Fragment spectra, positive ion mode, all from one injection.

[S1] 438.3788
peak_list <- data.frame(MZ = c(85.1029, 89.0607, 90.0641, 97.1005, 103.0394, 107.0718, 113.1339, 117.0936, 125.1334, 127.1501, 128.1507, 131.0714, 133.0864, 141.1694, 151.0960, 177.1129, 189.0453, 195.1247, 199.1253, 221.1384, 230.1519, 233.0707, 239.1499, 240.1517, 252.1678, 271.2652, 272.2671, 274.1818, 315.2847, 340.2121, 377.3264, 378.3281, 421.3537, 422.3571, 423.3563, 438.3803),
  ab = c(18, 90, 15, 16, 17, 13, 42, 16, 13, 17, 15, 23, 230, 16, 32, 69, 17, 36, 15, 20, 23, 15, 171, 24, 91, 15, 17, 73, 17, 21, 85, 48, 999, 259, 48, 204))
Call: Likely formula C23H48O6 ([M+NH4]+, ion C23H52NO6+). Likely class: Organooxygen compounds. Eluted at 6.9 min.
Peak assignments: 438.3803 C23H52NO6+ (precursor); 421.3537 C23H49O6+ (loss of NH3); 377.3264 C21H45O5+ (loss of C2H7NO); 239.1499 C10H23O6+
Candidates for C23H48O6 [M+NH4]+, with the chance of each: 2-[2-[2-[2-(2-tridecoxyethoxy)ethoxy]ethoxy]ethoxy]ethanol, CCCCCCCCCCCCCOCCOCCOCCOCCOCCO 37%; CCCCCCCCCCC(C)COCCOCCOCCOCCOCCO (in silico) 3%; not listed 60%

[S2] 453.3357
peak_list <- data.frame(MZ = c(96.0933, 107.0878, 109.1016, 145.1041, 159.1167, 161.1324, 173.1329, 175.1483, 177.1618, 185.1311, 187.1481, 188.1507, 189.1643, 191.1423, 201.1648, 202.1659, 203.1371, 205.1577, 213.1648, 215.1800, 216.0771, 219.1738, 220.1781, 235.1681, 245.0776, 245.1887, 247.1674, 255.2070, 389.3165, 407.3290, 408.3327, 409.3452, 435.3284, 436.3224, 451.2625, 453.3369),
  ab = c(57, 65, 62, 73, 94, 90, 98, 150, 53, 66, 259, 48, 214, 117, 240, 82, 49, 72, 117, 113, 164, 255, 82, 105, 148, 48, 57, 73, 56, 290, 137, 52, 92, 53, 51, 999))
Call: Ion formula C30H45O3+; adduct and structure open. Eluted at 5.3 min.
Peak assignments: 453.3369 C30H45O3+ (precursor); 435.3284 C30H43O2+ (loss of H2O); 409.3452 C29H45O+ (loss of CO2); 407.3290 C29H43O+ (loss of CH2O2); 245.1887 C17H25O+; 235.1681 C15H23O2+; 219.1738 C15H23O+; 216.0771 C13H12O3+•; 215.1800 C16H23+; 213.1648 C16H21+; 205.1577 C14H21O+; 201.1648 C15H21+; 191.1423 C13H19O+; 189.1643 C14H21+; 187.1481 C14H19+; 175.1483 C13H19+; 173.1329 C13H17+; 161.1324 C12H17+; 159.1167 C12H15+; 109.1016 C8H13+

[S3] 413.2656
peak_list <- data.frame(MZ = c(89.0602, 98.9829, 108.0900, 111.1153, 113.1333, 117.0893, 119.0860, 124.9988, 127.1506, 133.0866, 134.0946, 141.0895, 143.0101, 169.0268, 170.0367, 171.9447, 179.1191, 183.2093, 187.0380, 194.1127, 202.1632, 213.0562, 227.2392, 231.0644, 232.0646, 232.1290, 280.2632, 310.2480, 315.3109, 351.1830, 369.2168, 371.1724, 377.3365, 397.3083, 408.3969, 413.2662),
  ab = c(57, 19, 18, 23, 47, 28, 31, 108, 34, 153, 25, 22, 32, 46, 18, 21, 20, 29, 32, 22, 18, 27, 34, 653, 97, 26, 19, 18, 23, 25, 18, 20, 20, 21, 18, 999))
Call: Likely formula C19H41O7P ([M+H]+, ion C19H42O7P+). Likely class: Organic phosphoric acids and derivatives. Eluted at 5.9 min.
Peak assignments: 413.2662 C19H42O7P+ (precursor); 231.0644 C6H16O7P+; 169.0268 C4H10O5P+; 143.0101 C2H8O5P+; 133.0866 C6H13O3+; 124.9988 C2H6O4P+; 119.0860 C9H11+; 113.1333 C8H17+; 89.0602 C4H9O2+
Candidates for C19H41O7P [M+H]+, with the chance of each: 2-[2-(2-tridecoxyethoxy)ethoxy]ethyl dihydrogen phosphate, CCCCCCCCCCCCCOCCOCCOCCOP(=O)(O)O 37%; CC(C)CCCCCCCCCCOCCOCCOCCOP(=O)(O)O 23%; CCCCCCCCCCCCCOP(=O)(O)OCCOCCOCCO 3%; not listed 37%

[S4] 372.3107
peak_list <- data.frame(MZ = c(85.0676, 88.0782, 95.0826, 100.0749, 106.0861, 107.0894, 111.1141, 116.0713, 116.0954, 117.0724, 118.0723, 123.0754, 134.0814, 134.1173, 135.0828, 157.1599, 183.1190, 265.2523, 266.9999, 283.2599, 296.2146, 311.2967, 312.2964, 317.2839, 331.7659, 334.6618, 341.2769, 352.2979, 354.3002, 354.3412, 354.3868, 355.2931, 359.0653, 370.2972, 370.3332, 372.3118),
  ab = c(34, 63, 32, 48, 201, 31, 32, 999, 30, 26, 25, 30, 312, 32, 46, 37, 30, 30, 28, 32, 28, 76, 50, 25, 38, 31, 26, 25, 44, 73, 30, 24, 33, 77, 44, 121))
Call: Ion formula C21H42NO4+; adduct and structure open. Eluted at 7.5 min.
Peak assignments: 372.3118 C21H42NO4+ (precursor); 354.3002 C21H40NO3+ (loss of H2O); 134.0814 C5H12NO3+; 116.0713 C5H10NO2+; 106.0861 C4H12NO2+; 100.0749 C5H10NO+

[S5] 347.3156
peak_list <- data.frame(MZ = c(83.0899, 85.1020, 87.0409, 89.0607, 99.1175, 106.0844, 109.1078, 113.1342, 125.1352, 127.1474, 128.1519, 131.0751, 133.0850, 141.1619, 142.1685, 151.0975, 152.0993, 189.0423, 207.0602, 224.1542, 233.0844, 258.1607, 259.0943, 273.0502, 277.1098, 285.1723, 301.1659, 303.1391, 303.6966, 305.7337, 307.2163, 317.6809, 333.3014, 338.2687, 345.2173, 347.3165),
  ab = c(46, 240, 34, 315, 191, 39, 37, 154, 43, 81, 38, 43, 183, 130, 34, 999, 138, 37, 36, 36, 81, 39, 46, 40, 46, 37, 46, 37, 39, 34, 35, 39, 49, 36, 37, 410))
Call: Likely formula C20H42O4 ([M+H]+, ion C20H43O4+). Likely class: Organooxygen compounds. Eluted at 7.2 min.
Peak assignments: 347.3165 C20H43O4+ (precursor); 333.3014 C19H41O4+ (loss of CH2); 151.0975 C6H15O4+; 127.1474 C9H19+; 99.1175 C7H15+; 85.1020 C6H13+
Candidates for C20H42O4 [M+H]+, with the chance of each: 2-[2-(2-tetradecoxyethoxy)ethoxy]ethanol, CCCCCCCCCCCCCCOCCOCCOCCO 45%; 1-[2-[2-(2-hexoxyethoxy)ethoxy]ethoxy]octane, CCCCCCCCOCCOCCOCCOCCCCCC 5%; 2-[2-(2-tetradecan-5-yloxyethoxy)ethoxy]ethanol, CCCCCCCCCC(CCCC)OCCOCCOCCO 3%; not listed 47%

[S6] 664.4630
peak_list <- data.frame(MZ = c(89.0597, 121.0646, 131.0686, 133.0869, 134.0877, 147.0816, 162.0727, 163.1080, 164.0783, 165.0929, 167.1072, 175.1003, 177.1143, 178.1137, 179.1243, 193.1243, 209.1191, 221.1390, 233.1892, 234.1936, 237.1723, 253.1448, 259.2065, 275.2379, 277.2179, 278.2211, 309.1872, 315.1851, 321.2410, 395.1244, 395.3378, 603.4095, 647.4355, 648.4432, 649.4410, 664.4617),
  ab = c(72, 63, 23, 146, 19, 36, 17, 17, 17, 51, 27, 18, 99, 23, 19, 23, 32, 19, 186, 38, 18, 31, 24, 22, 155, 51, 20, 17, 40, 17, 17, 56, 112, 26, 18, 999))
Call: Ion formula C34H66NO11+; adduct and structure open. Likely class: Benzene and substituted derivatives. Eluted at 6.3 min.
Peak assignments: 664.4617 C34H66NO11+ (precursor); 647.4355 C34H63O11+ (loss of NH3); 603.4095 C32H59O10+ (loss of C2H7NO); 321.2410 C20H33O3+; 277.2179 C18H29O2+; 275.2379 C19H31O+; 259.2065 C18H27O+; 253.1448 C14H21O4+; 233.1892 C16H25O+; 221.1390 C10H21O5+; 209.1191 C15H15N+•; 177.1143 C11H15NO+•; 167.1072 C10H15O2+; 133.0869 C6H13O3+; 121.0646 C8H9O+; 89.0597 C4H9O2+

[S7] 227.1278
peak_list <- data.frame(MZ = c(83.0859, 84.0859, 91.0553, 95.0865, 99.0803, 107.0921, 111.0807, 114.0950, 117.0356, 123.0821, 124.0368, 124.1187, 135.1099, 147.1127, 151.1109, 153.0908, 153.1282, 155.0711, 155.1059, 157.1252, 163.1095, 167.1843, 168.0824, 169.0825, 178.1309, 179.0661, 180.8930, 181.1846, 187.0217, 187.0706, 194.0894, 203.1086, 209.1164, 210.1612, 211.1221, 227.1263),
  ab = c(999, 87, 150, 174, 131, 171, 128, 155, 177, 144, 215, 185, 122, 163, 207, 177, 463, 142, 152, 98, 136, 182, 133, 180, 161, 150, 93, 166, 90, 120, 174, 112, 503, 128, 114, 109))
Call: Ion formula C12H19O4+; adduct and structure open. Eluted at 5.4 min.
Peak assignments: 227.1263 C12H19O4+ (precursor); 209.1164 C12H17O3+ (loss of H2O); 155.1059 C9H15O2+ (loss of C3H4O2); 155.0711 C8H11O3+ (loss of C4H8O); 153.1282 C10H17O+ (loss of C2H2O3); 153.0908 C9H13O2+ (loss of C3H6O2); 151.1109 C10H15O+ (loss of C2H4O3); 111.0807 C7H11O+; 99.0803 C6H11O+; 95.0865 C7H11+; 91.0553 C7H7+; 83.0859 C6H11+

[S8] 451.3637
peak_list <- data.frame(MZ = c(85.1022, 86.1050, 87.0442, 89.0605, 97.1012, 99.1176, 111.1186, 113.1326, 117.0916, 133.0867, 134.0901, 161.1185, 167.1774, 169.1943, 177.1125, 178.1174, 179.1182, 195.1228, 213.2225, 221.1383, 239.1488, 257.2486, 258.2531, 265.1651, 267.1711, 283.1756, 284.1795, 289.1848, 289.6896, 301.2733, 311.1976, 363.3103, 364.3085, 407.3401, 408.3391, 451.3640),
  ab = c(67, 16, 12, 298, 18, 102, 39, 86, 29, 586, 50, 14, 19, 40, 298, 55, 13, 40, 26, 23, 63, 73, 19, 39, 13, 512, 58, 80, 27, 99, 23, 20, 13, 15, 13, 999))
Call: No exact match. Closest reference: Laureth-5, CCCCCCCCCCCCOCCOCCOCCOCCOCCO ([M+H]+ 407.3367), shifted by +44.0262 (+C2H4O). Ion C24H51O7+, neutral C24H50O7. The formula is firmer than the structure. Eluted at 6.5 min.
Peak assignments: 451.3640 C24H51O7+ (precursor); 283.1756 C12H27O7+; 239.1488 C10H23O6+; 213.2225 C14H29O+; 195.1228 C8H19O5+; 169.1943 C12H25+; 117.0916 C6H13O2+; 113.1326 C8H17+; 99.1176 C7H15+; 97.1012 C7H13+; 85.1022 C6H13+

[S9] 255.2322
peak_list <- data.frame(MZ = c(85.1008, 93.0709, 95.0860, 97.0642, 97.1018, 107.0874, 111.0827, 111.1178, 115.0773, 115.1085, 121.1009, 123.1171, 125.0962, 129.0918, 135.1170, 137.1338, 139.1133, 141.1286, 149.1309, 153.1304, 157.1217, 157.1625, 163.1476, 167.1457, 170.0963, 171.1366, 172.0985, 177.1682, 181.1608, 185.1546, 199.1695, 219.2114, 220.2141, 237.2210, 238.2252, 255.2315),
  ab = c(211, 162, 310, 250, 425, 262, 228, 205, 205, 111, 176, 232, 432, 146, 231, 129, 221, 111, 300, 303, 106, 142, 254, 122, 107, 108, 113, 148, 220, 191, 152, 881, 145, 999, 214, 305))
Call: Ion formula C16H31O2+; adduct and structure open. Eluted at 7.4 min.
Peak assignments: 255.2315 C16H31O2+ (precursor); 237.2210 C16H29O+ (loss of H2O); 219.2114 C16H27+ (loss of 2 H2O); 199.1695 C12H23O2+ (loss of C4H8); 185.1546 C11H21O2+ (loss of C5H10); 157.1217 C9H17O2+ (loss of C7H14); 135.1170 C10H15+; 129.0918 C7H13O2+; 125.0962 C8H13O+; 123.1171 C9H15+; 121.1009 C9H13+; 111.1178 C8H15+; 97.1018 C7H13+; 97.0642 C6H9O+; 95.0860 C7H11+; 93.0709 C7H9+; 85.1008 C6H13+

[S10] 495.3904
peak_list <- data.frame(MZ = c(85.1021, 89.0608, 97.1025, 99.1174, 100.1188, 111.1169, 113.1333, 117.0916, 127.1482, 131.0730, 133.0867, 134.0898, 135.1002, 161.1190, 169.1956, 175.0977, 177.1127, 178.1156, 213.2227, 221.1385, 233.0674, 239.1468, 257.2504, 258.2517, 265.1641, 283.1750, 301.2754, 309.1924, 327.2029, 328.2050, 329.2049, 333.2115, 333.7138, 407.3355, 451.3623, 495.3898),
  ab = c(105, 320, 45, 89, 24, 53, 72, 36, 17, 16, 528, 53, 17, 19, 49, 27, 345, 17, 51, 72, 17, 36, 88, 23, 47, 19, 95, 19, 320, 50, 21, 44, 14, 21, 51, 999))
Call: Likely formula C26H54O8 ([M+H]+, ion C26H55O8+). Likely class: Organooxygen compounds. Eluted at 6.5 min.
Peak assignments: 495.3898 C26H55O8+ (precursor); 451.3623 C24H51O7+ (loss of C2H4O); 407.3355 C22H47O6+ (loss of C4H8O2); 327.2029 C14H31O8+; 301.2754 C18H37O3+; 265.1641 C12H25O6+; 221.1385 C10H21O5+; 177.1127 C8H17O4+; 169.1956 C12H25+; 133.0867 C6H13O3+; 117.0916 C6H13O2+; 113.1333 C8H17+; 111.1169 C8H15+; 99.1174 C7H15+; 85.1021 C6H13+
Candidates for C26H54O8 [M+H]+, with the chance of each: Dodecylheptaglycol, CCCCCCCCCCCCOCCOCCOCCOCCOCCOCCOCCO 48%; not listed 52%

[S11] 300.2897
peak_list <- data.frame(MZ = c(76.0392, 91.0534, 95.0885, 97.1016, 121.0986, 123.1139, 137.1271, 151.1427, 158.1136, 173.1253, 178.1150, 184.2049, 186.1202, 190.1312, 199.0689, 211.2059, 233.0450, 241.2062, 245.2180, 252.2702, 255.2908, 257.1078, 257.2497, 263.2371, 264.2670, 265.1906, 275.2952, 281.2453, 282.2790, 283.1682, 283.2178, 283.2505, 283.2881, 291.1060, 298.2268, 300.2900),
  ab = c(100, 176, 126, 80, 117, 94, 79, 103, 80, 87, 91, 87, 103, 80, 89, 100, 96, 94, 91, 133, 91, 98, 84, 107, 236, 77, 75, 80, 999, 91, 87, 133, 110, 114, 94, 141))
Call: Ion formula C18H38NO2+; adduct and structure open. Eluted at 5.6 min.
Peak assignments: 300.2900 C18H38NO2+ (precursor); 282.2790 C18H36NO+ (loss of H2O); 264.2670 C18H34N+ (loss of 2 H2O); 252.2702 C17H34N+ (loss of CH4O2); 211.2059 C14H27O+ (loss of C4H11NO); 184.2049 C12H26N+; 97.1016 C7H13+; 91.0534 C7H7+; 76.0392 C2H6NO2+

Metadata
Source: Homo sapiens
MS platform: maXis
Preparation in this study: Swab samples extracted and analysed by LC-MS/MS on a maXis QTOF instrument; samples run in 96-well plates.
Run details: material: skin of right hand
Title: Amazon skin and environmental samples
MassIVE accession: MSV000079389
